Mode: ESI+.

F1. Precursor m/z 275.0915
260.2856[4]; 257.0818[5] "C15H13O4+ (H2O lost)"; 230.0897[7]; 229.1071[6]; 229.0859[100] "C14H13O3+ (CH2O2 lost)"; 211.0751[10] "C14H11O2+ (CH2O2 + H2O lost)"; 183.0810[8] "C13H11O+ (C2H4O4 lost)"; 145.0643[6] "C10H9O+"; 135.0440[39] "C8H7O2+"; 119.0493[18] "C8H7O+"; 107.0495[20] "C7H7O+"; 91.0544[7] "C7H7+"; 86.0601[50]; 84.0810[4]
Call: C15H15O5+; most likely C15H14O5 as [M+H]+. No structure assigned. Class: Stilbenes. (p = 0.98). Observed at 178 s.

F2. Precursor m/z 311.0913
311.0912[42] "C18H15O5+ precursor"; 293.1230[3]; 293.0809[2]; 267.1568[5]; 265.0858[18] "C17H13O3+ (CH2O2 lost)"; 251.0135[2]; 248.0798[6]; 247.0754[100] "C17H11O2+ (CH2O2 + H2O lost)"; 231.0805[3]; 223.0755[4]; 211.0754[15] "C14H11O2+"; 210.0676[5]; 147.0650[5]; 146.0577[5]
Call: C18H15O5+; most likely C18H14O5 as [M+H]+. No structure assigned. (p = 0.94). Observed at 187 s.

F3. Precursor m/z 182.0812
182.0800[3] "C9H12NO3+ precursor"; 176.9814[2]; 165.0733[4]; 164.0706[98] "C9H10NO2+ (H2O lost)"; 163.1114[4]; 137.0790[4]; 136.0757[100] "C8H10NO+ (CH2O2 lost)"; 122.1049[2]; 121.1011[12]; 113.9636[3]; 95.0853[2]; 93.0700[4]; 81.0700[4]; 56.9652[2]
Call: C9H12NO3+; most likely C9H11NO3 as [M+H]+. No structure assigned. (p = 0.96). Observed at 186 s.

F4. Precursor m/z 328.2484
328.2487[100] "C18H34NO4+ precursor"; 319.1425[11]; 310.2358[18]; 310.2045[6]; 301.1329[11]; 283.1207[11]; 268.1909[5] "C15H26NO3+ (C3H8O lost)"; 265.1121[7]; 114.0912[20] "C6H12NO+"; 88.0758[68] "C4H10NO+"; 86.0965[7] "C5H12N+"; 84.0810[8] "C5H10N+"; 81.0701[7] "C6H9+"; 71.0494[6] "C4H7O+"
Call: Ion formula C18H34NO4+; adduct and structure open. (p = 0.97). Observed at 181 s.

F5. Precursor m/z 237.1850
237.1850[50] "C15H25O2+ precursor"; 219.1745[13] "C15H23O+ (H2O lost)"; 177.1638[21] "C13H21+ (C2H4O2 lost)"; 137.1325[14] "C10H17+"; 135.1169[11] "C10H15+"; 123.1168[30] "C9H15+"; 121.1012[48] "C9H13+"; 109.1012[70] "C8H13+"; 107.0856[15] "C8H11+"; 97.1014[9] "C7H13+"; 95.0855[100] "C7H11+"; 83.0856[9] "C6H11+"; 81.0701[32] "C6H9+"; 67.0547[10] "C5H7+"
Call: Ion formula C15H25O2+; adduct and structure open. (p = 1.00). Observed at 186 s.

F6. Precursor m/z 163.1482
163.1482[75] "C12H19+ precursor"; 139.9820[8]; 136.0756[7]; 135.1169[18] "C10H15+ (C2H4 lost)"; 121.1012[42] "C9H13+ (C3H6 lost)"; 113.9637[7]; 107.0856[100] "C8H11+ (C4H8 lost)"; 105.0699[8] "C8H9+ (C4H10 lost)"; 95.0856[13] "C7H11+ (C5H8 lost)"; 93.0700[41] "C7H9+ (C5H10 lost)"; 91.0542[6] "C7H7+ (C5H12 lost)"; 81.0701[21] "C6H9+ (C6H10 lost)"; 79.0545[11] "C6H7+ (C6H12 lost)"; 69.0702[14] "C5H9+ (C7H10 lost)"
Call: Ion formula C12H19+; adduct and structure open. (p = 0.99). Observed at 181 s.

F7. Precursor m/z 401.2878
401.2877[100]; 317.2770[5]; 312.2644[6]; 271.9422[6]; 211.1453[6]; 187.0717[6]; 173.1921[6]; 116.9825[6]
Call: Unassigned. Observed at 180 s.

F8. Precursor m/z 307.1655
290.2106[2]; 289.1526[2]; 288.1950[2]; 182.0813[28] "C9H12NO3+"; 170.0811[4]; 166.0862[2]; 165.0739[6]; 164.0707[100] "C9H10NO2+"; 152.0708[18] "C8H10NO2+"; 138.0914[39] "C8H12NO+"; 136.0758[12] "C8H10NO+"; 126.0916[6] "C7H12NO+"; 124.0758[3]; 93.0699[2]
Call: Ion formula C16H23N2O4+; adduct and structure open. (p = 0.99). Observed at 179 s.

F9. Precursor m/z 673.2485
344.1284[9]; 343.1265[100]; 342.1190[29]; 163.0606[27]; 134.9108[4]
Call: No confident match or formula. Observed at 183 s.

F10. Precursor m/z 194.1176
194.1174[100] "C11H16NO2+ precursor"; 149.1319[3]; 135.1166[4] "C10H15+ (CHNO2 lost)"; 135.0440[63] "C8H7O2+ (C3H9N lost)"; 133.1010[4] "C10H13+ (CH3NO2 lost)"; 107.0856[4] "C8H11+ (C3H5NO2 lost)"; 107.0491[4] "C7H7O+ (C4H9NO lost)"; 105.0703[3] "C8H9+ (C3H7NO2 lost)"; 95.0856[3] "C7H11+ (C4H5NO2 lost)"; 93.0699[4] "C7H9+"; 84.9598[8]; 81.0700[5] "C6H9+"; 58.0656[20] "C3H8N+"; 56.9654[3]
Call: Ion formula C11H16NO2+; adduct and structure open. (p = 1.00). Observed at 185 s.
Ranked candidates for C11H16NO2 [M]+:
(4-carboxyphenyl)methyl-trimethylazanium, C[N+](C)(C)Cc1ccc(C(=O)O)cc1 (30%)
not listed (70%)

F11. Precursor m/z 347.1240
347.1237[86] "C17H19N2O6+ precursor"; 330.1165[9]; 329.1132[100] "C17H17N2O5+ (H2O lost)"; 312.1050[5]; 311.1026[49] "C17H15N2O4+ (2 H2O lost)"; 301.1184[7] "C16H17N2O4+ (CH2O2 lost)"; 293.0924[4] "C17H13N2O3+ (3 H2O lost)"; 287.1026[5] "C15H15N2O4+ (C2H4O2 lost)"; 286.2007[10]; 283.1078[18] "C16H15N2O3+ (CH2O2 + H2O lost)"; 273.0876[6] "C14H13N2O4+ (C3H6O2 lost)"; 269.0927[5] "C15H13N2O3+ (C2H6O3 lost)"; 255.0768[7] "C14H11N2O3+ (C3H8O3 lost)"; 178.0499[3]
Call: C17H19N2O6+; most likely C17H18N2O6 as [M+H]+. No structure assigned. (p = 0.89). Observed at 184 s.
Ranked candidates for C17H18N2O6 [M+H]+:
O=Cc1cc(CCC(=O)O)c(Cc2[nH]c(C=O)cc2CCC(=O)O)[nH]1 (21%)
not listed (79%)

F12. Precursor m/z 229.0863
229.0859[53] "C14H13O3+ precursor"; 211.0746[22] "C14H11O2+ (H2O lost)"; 183.0803[24] "C13H11O+ (CH2O2 lost)"; 165.0701[16] "C13H9+ (CH2O2 + H2O lost)"; 145.0648[8] "C10H9O+ (C4H4O2 lost)"; 141.0701[6] "C11H9+ (C3H4O3 lost)"; 136.0517[6]; 135.0441[91] "C8H7O2+ (C6H6O lost)"; 120.0575[6]; 119.0492[54] "C8H7O+"; 111.0440[13] "C6H7O2+"; 107.0491[100] "C7H7O+"; 95.0492[7] "C6H7O+"; 91.0544[38] "C7H7+"
Call: Ion formula C14H13O3+; adduct and structure open. Class: Stilbenes. (p = 1.00). Observed at 178 s.

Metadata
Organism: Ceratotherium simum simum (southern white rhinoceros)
Mass spectrometer: Q Exactive
Latitude and longitude as deposited: 32.88 N, 117.23 W
Material: feces
Sex: female
Extract: methanol-water (1:1)
Health: healthy
Setting: zoo
Method: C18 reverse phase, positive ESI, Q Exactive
Dataset: SD Zoo - Rhino fecal samples 2019
Tags: Rhino, fecal
